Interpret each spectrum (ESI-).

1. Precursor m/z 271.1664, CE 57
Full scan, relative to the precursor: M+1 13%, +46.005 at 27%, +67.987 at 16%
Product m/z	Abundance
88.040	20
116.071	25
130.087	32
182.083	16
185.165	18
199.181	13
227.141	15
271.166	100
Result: Best ion formula, uncertain: C13H23N2O4-. Likely class: Carboxylic acids and derivatives. Confidence 0.83. RT 36 s.
Structure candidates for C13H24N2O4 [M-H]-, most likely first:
CC(=O)NC(C(=O)NC(CC(C)C)C(=O)O)C(C)C (0.07)
CC(=O)NC(CC(C)C)C(=O)NC(C(=O)O)C(C)C (0.05)
not listed (0.88)
Fragment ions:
271.166 precursor
227.141 C11H19N2O3- (C2H4O lost)
199.181 C11H23N2O- (C2O3 lost)
185.165 C10H21N2O- (C3H2O3 lost)
182.083 C9H12NO3- (C4H11NO lost)
130.087 C6H12NO2- (C7H11NO2 lost)
116.071 C5H10NO2- (C8H13NO2 lost)
88.040 C3H6NO2- (C10H17NO2 lost)

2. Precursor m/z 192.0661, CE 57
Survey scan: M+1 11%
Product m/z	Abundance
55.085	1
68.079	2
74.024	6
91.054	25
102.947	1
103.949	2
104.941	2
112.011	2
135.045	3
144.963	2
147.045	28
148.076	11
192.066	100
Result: Ion C10H10NO3-, likely [M-H]- of C10H11NO3; structure open. Confidence 0.96. RT 47 s.
Structure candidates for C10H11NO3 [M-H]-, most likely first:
N-Formyl-phenylalanine, O=CNC(Cc1ccccc1)C(=O)O (0.35)
not listed (0.65)
Fragment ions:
192.066 precursor
148.076 C9H10NO- (CO2 lost)
147.045 C9H7O2- (CH3NO lost)
135.045 C8H7O2- (C2H3NO lost)
91.054 C7H7- (C3H3NO3 lost)
74.024 C2H4NO2- (C8H6O lost)

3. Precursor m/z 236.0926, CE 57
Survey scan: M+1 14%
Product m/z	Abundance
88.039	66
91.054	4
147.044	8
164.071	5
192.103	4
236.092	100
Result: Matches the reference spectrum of N-lactoyl-phenylalanine. Formula C12H15NO4, ion [M-H]-, structure c1cccc(CC(NC(=O)C(C)O)C(=O)O)c1. RT 48 s.
Fragment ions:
236.092 precursor
192.103 C11H14NO2- (CO2 lost)
164.071 C9H10NO2- (*NC(Cc1ccccc1)C(=O)O)
147.044 C9H7O2- (*C(Cc1ccccc1)C(=O)O)
91.054 C7H7- (*Cc1ccccc1)
88.039 C3H6NO2- (C9H8O2 lost)

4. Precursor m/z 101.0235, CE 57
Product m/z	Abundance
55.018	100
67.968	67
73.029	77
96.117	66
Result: Composition C4H5O3-; not identified further. Possibly formed in the source. Confidence 0.92. RT 154 s.
Fragment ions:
73.029 C3H5O2- (CO lost)
55.018 C3H3O- (CH2O2 lost)

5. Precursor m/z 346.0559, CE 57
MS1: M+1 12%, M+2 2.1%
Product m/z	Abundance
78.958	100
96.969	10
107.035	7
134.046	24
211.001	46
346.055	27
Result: Composition C10H13N5O7P-; not identified further. Likely class: Purine nucleotides. Confidence 1.00. RT 167 s.
Fragment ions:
346.055 precursor
96.969 H2O4P-
78.958 O3P-

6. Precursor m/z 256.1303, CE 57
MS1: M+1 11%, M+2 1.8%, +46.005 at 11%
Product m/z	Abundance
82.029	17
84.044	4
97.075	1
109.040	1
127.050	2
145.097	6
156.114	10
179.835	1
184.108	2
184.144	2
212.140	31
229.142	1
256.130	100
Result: Composition C11H18N3O4-; not identified further. Likely class: Carboxylic acids and derivatives. Confidence 1.00. RT 168 s.
Fragment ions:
256.130 precursor
212.140 C10H18N3O2- (CO2 lost)
184.144 C9H18N3O- (C2O3 lost)
184.108 C8H14N3O2- (C3H4O2 lost)
156.114 C7H14N3O- (C4H4O3 lost)
145.097 C6H13N2O2- (C5H5NO2 lost)
127.050 C5H7N2O2- (C6H11NO2 lost)
109.040 C5H5N2O- (C6H13NO3 lost)
84.044 C4H6NO- (C7H12N2O3 lost)
82.029 C4H4NO- (C7H14N2O3 lost)

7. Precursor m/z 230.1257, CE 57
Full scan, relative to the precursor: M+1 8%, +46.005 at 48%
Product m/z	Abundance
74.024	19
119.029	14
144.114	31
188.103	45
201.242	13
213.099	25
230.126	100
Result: Composition C8H16N5O3-; not identified further. Likely class: Carboxylic acids and derivatives. Confidence 1.00. RT 181 s.
Fragment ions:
230.126 precursor
213.099 C8H13N4O3- (NH3 lost)
188.103 C7H14N3O3- (CH2N2 lost)
144.114 C6H14N3O- (C2H2N2O2 lost)
74.024 C2H4NO2- (C6H12N4O lost)

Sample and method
Acquired on: Thermo Q Exactive HF hybrid Orbitrap
Preparation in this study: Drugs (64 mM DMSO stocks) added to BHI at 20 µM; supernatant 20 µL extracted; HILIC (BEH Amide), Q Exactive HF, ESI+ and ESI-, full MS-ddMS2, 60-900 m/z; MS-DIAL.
Medium: Brain Heart Infusion
Treatment: Alosetronmonohydrochloride
Dose: 20 µM
Material: bacterial growth medium
Run type: medium control
Dataset: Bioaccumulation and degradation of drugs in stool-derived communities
